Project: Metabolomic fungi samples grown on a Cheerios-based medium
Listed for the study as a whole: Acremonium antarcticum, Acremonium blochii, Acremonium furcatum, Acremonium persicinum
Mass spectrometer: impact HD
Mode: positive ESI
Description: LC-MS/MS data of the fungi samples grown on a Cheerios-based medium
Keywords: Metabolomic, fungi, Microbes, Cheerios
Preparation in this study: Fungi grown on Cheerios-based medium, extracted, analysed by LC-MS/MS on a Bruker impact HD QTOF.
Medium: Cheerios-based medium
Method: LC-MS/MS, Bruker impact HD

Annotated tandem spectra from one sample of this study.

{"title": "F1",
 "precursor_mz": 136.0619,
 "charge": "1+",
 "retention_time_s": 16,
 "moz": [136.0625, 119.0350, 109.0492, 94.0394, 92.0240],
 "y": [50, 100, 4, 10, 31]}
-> Composition C5H6N5+; not identified further. (p = 1.00)

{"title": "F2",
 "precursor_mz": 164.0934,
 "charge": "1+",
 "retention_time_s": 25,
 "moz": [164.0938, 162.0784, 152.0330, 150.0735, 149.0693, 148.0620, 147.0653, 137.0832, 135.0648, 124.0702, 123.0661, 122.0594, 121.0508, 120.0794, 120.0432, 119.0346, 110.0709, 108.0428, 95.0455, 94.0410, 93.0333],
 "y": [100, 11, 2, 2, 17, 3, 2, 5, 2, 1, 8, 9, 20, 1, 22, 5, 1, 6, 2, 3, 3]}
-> C7H9N5, [M+H]+: 6-dimethylaminopurine or an isomer (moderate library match). CN(C)c1ncnc2nc[nH]c12. Belongs to Organoheterocyclic compounds / Imidazopyrimidines.

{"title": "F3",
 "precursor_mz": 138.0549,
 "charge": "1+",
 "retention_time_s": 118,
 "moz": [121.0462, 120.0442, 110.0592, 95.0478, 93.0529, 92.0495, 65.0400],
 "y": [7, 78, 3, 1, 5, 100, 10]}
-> Neutral formula C7H7NO2 ([M+H]+); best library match 2-Aminobenzoic acid, SMILES Nc1ccccc1C(=O)O. The isomer 2-Pyridylacetic acid (O=C(O)Cc1ccccn1) fits about as well.

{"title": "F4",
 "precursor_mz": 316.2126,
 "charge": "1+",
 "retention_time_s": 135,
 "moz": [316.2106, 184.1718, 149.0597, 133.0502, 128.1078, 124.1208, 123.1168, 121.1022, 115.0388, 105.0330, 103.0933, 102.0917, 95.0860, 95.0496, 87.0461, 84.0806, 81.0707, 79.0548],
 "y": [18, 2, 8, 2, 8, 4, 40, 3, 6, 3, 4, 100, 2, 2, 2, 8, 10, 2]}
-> Likely formula C16H29NO5 ([M+H]+, ion C16H30NO5+). Likely class: Fatty Acyls. (p = 0.91).
Candidates for C16H29NO5 [M+H]+, with the chance of each: 0.11 COC(=O)CCC(=O)OCCN1C(C)(C)CC(O)CC1(C)C; 0.03 CC1(C)CC(OC(=O)CCCC(=O)O)CC(C)(C)N1CCO (in silico); 0.03 COC(=O)CCC(=O)OC1CC(C)(C)N(CCO)C(C)(C)C1 (in silico); 0.83 not listed

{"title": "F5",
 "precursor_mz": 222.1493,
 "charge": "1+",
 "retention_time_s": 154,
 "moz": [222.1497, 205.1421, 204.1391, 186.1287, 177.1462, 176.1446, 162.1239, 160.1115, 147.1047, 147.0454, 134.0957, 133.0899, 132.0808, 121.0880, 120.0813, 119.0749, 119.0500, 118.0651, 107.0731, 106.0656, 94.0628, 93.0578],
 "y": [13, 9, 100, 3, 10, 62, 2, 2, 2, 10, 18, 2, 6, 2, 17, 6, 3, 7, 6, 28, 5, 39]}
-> Composition C13H20NO2+; not identified further. (p = 1.00)

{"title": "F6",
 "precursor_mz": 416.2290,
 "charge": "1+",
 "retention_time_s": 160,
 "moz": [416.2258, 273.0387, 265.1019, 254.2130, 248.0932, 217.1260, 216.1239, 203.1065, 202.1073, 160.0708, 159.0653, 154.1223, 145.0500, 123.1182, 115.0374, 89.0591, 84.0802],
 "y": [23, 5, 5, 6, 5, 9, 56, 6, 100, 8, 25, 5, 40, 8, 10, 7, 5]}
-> Likely formula C20H33NO8 ([M+H]+, ion C20H34NO8+). (p = 0.91).
Candidates for C20H33NO8 [M+H]+, with the chance of each: 0.21 COC(=O)CCC(=O)OC1CC(C)(C)N(CCOC(=O)CCC(=O)O)C(C)(C)C1 (in silico); 0.79 not listed

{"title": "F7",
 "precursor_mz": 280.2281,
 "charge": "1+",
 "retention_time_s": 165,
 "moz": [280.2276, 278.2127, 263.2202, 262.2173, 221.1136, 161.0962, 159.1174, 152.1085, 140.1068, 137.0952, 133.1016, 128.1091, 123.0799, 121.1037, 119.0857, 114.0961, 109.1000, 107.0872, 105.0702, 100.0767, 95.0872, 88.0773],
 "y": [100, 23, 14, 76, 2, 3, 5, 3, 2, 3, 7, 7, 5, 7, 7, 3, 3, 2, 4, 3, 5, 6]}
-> Composition C17H30NO2+; not identified further. (p = 0.98)

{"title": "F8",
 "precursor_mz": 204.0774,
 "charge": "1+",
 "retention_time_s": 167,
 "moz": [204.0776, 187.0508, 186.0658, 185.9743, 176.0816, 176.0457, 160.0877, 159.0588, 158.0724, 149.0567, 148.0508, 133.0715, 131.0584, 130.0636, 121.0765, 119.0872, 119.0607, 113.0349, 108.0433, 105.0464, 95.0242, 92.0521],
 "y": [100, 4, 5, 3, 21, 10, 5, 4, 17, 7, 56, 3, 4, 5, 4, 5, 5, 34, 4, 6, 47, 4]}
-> Composition C10H10N3O2+; not identified further. (p = 0.97)

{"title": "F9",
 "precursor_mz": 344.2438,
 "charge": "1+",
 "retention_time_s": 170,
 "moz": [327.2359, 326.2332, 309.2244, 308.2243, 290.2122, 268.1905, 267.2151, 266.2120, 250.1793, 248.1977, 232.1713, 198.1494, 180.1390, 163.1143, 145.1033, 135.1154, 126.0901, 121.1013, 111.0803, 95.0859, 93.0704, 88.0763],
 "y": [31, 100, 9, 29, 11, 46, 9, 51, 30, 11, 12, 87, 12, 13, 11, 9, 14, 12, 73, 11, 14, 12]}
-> Likely formula C18H33NO5 ([M+H]+, ion C18H34NO5+). (p = 0.92)

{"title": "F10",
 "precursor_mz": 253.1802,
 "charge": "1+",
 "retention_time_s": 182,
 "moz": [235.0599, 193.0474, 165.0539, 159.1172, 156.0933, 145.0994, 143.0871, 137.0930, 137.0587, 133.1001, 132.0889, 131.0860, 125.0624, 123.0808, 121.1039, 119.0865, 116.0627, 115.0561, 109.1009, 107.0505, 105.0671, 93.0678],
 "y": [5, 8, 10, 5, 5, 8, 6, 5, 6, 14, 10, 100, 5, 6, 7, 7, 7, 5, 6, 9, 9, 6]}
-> Composition C15H25O3+; not identified further. (p = 0.98)

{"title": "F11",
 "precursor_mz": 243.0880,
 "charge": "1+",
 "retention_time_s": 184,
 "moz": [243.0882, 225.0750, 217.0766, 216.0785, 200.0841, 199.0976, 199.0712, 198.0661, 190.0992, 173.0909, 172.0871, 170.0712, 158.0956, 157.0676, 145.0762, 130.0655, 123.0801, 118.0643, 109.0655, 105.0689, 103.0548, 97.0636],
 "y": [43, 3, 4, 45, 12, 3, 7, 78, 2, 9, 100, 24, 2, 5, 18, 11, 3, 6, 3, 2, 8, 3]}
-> Putatively lumichrome (C12H10N4O2, [M+H]+): Cc1cc2nc3[nH]c(=O)[nH]c(=O)c3nc2cc1C. Class: Organoheterocyclic compounds > Pteridines and derivatives.

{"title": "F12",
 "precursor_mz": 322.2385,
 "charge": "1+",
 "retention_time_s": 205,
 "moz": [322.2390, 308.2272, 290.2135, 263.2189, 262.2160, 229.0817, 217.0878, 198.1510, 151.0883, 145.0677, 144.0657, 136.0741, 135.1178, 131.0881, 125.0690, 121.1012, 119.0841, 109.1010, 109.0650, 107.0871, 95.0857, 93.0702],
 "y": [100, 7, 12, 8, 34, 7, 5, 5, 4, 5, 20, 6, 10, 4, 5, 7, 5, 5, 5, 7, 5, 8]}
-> Composition C19H32NO3+; not identified further. (p = 0.99)
